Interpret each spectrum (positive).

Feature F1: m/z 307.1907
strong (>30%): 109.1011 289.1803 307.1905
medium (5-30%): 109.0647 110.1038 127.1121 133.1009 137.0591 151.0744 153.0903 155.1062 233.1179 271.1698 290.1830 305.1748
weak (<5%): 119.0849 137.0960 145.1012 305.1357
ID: Ion formula C18H27O4+; adduct and structure open. RT 3.0 min.
Annotated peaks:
  109.0647 C7H9O+
  109.1011 C8H13+
  119.0849 C9H11+
  127.1121 C8H15O+
  133.1009 C10H13+
  137.0591 C8H9O2+
  137.0960 C9H13O+
  145.1012 C11H13+
  151.0744 C9H11O2+
  153.0903 C9H13O2+
  155.1062 C9H15O2+
  233.1179 C14H17O3+ (loss of C4H10O)
  271.1698 C18H23O2+ (loss of 2 H2O)
  289.1803 C18H25O3+ (loss of H2O)
  307.1905 precursor

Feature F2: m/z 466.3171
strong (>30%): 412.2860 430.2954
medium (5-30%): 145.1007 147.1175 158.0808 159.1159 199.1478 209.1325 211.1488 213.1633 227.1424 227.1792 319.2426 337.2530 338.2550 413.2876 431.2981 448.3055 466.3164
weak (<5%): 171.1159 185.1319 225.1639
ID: glycocholic acid, C26H43NO6, [M+H]+, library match (level 2). SMILES CC(CCC(O)=NCC(=O)O)C1CCC2C3C(O)CC4CC(O)CCC4(C)C3CC(O)C12C. Class: Lipids and lipid-like molecules > Steroids and steroid derivatives. RT 3.0 min.
Annotated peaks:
  158.0808 C7H12NO3+ (*C(C)CCC(O)=NCC(=O)O)
  159.1159 C12H15+
  171.1159 C13H15+
  185.1319 C14H17+
  199.1478 C15H19+
  209.1325 C16H17+
  211.1488 C16H19+
  213.1633 C16H21+
  225.1639 C17H21+
  227.1424 C16H19O+
  227.1792 C17H23+
  319.2426 C24H31+
  337.2530 C24H33O+
  412.2860 C26H38NO3+ (loss of 3 H2O)
  430.2954 C26H40NO4+ (loss of 2 H2O)
  448.3055 C26H42NO5+ (loss of H2O)
  466.3164 precursor

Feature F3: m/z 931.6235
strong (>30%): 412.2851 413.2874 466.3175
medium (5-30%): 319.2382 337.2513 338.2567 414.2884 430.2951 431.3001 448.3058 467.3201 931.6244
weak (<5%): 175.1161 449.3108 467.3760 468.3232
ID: Ion formula C52H87N2O12+; adduct and structure open. RT 3.0 min.
Annotated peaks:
  319.2382 C19H31N2O2+
  337.2513 C24H33O+
  412.2851 C26H38NO3+
  430.2951 C26H40NO4+
  448.3058 C26H42NO5+
  466.3175 C26H44NO6+
  931.6244 precursor

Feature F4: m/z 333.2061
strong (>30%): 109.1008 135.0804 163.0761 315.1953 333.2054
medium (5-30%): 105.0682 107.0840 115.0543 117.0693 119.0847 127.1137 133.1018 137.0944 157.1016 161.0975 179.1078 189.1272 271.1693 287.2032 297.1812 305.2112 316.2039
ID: Best ion formula, uncertain: C20H29O4+. This ion alone may not settle the call. RT 3.2 min.
Annotated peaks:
  109.1008 C8H13+
  115.0543 C9H7+
  117.0693 C9H9+
  119.0847 C9H11+
  133.1018 C10H13+
  135.0804 C9H11O+
  157.1016 C12H13+
  163.0761 C10H11O2+
  179.1078 C11H15O2+
  189.1272 C13H17O+
  271.1693 C18H23O2+ (loss of C2H6O2)
  305.2112 C19H29O3+ (loss of CO)
  315.1953 C20H27O3+ (loss of H2O)
  333.2054 precursor

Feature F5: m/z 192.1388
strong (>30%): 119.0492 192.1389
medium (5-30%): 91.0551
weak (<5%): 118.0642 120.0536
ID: Ion formula C12H18NO+; adduct and structure open. Class: Benzene and substituted derivatives. RT 3.2 min.
Annotated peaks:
  91.0551 C7H7+
  118.0642 C8H8N+ (loss of C4H10O)
  119.0492 C8H7O+ (loss of C4H11N)

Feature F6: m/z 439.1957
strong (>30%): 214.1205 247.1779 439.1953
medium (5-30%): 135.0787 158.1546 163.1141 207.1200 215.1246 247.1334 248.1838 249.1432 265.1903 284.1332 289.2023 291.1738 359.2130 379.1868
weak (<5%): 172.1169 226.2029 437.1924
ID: No confident match or formula. RT 3.4 min.

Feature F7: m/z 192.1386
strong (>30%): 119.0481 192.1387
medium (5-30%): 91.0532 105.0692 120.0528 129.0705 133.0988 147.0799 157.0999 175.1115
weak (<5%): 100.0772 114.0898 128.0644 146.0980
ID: Ion formula C12H18NO+; adduct and structure open. Class: Benzene and substituted derivatives. RT 3.8 min.
Annotated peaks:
  91.0532 C7H7+
  105.0692 C8H9+ (loss of C4H9NO)
  119.0481 C8H7O+ (loss of C4H11N)
  129.0705 C10H9+ (loss of C2H9NO)
  147.0799 C10H11O+ (loss of C2H7N)
  175.1115 C12H15O+ (loss of NH3)
  192.1387 precursor

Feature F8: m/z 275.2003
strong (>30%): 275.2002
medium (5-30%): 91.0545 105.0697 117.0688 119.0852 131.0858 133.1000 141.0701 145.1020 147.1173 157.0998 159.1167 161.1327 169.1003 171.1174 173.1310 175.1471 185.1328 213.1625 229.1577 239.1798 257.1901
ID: Ion formula C18H27O2+; adduct and structure open. RT 4.7 min.
Annotated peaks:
  91.0545 C7H7+
  105.0697 C8H9+
  117.0688 C9H9+
  119.0852 C9H11+
  131.0858 C10H11+
  133.1000 C10H13+
  141.0701 C11H9+
  145.1020 C11H13+
  147.1173 C11H15+
  159.1167 C12H15+
  161.1327 C12H17+
  171.1174 C13H15+
  175.1471 C13H19+
  185.1328 C14H17+ (loss of C4H10O2)
  213.1625 C16H21+ (loss of C2H6O2)
  229.1577 C16H21O+ (loss of C2H6O)
  239.1798 C18H23+ (loss of 2 H2O)
  257.1901 C18H25O+ (loss of H2O)
  275.2002 precursor

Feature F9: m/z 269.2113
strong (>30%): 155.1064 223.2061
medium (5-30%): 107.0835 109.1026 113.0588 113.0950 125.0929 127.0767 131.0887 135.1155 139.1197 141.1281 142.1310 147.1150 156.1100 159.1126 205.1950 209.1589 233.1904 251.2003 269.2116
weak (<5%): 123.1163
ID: Ion formula C16H29O3+; adduct and structure open. RT 4.9 min.
Annotated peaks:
  113.0588 C6H9O2+
  113.0950 C7H13O+
  123.1163 C9H15+
  141.1281 C9H17O+
  155.1064 C9H15O2+
  205.1950 C15H25+ (loss of CH2O2 + H2O)
  223.2061 C15H27O+ (loss of CH2O2)
  233.1904 C16H25O+ (loss of 2 H2O)
  251.2003 C16H27O2+ (loss of H2O)
  269.2116 precursor

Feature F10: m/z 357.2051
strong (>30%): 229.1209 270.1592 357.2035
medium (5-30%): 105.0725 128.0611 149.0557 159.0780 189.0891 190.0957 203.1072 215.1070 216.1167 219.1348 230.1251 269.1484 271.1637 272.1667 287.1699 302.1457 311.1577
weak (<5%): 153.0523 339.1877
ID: Unknown. RT 5.0 min.

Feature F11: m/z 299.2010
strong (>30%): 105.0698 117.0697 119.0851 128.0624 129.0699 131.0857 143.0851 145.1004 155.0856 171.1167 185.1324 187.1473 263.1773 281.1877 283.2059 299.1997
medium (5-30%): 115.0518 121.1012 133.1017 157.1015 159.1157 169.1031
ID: Ion formula C20H27O2+; adduct and structure open. RT 5.1 min.
Annotated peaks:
  105.0698 C8H9+
  117.0697 C9H9+
  119.0851 C9H11+
  121.1012 C9H13+
  128.0624 C10H8+•
  129.0699 C10H9+
  131.0857 C10H11+
  133.1017 C10H13+
  143.0851 C11H11+
  145.1004 C11H13+
  155.0856 C12H11+
  157.1015 C12H13+
  159.1157 C12H15+
  171.1167 C13H15+
  185.1324 C14H17+
  187.1473 C14H19+
  299.1997 precursor

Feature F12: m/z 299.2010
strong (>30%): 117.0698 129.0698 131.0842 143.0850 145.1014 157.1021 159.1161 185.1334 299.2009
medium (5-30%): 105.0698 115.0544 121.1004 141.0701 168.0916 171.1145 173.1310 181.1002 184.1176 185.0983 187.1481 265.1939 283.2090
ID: Ion formula C20H27O2+; adduct and structure open. RT 5.6 min.
Annotated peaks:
  105.0698 C8H9+
  115.0544 C9H7+
  117.0698 C9H9+
  121.1004 C9H13+
  129.0698 C10H9+
  141.0701 C11H9+
  143.0850 C11H11+
  145.1014 C11H13+
  157.1021 C12H13+
  159.1161 C12H15+
  181.1002 C14H13+
  185.1334 C14H17+
  187.1481 C14H19+
  299.2009 precursor

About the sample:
Organism: Cyanobacteria
Mass spectrometer: maXis
Study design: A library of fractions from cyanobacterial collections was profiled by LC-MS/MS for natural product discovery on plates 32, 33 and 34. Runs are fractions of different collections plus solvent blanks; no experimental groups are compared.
Data set: Cyanobacteria Plate 32 33 34
Repository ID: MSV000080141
